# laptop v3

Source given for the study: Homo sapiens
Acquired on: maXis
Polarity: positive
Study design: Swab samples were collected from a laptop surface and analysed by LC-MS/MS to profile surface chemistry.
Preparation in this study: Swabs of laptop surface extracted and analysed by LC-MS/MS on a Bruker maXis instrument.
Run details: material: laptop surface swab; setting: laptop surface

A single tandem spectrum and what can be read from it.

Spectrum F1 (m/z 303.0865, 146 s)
strong (>30%): 122.036 [C7H6O2+•] 137.059 [C8H9O2+] 152.062 [C12H8+•]
medium (5-30%): 80.050 94.041 [C6H6O+•] 105.033 [C7H5O+] 123.044 [C7H7O2+] 137.991 153.071 [C12H9+] 180.062 181.068 182.075 185.059 [C12H9O2+] 213.091 [C14H13O2+ loss of C2H2O4]

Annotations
F1 (303.0865): The ion is C16H15O6+.
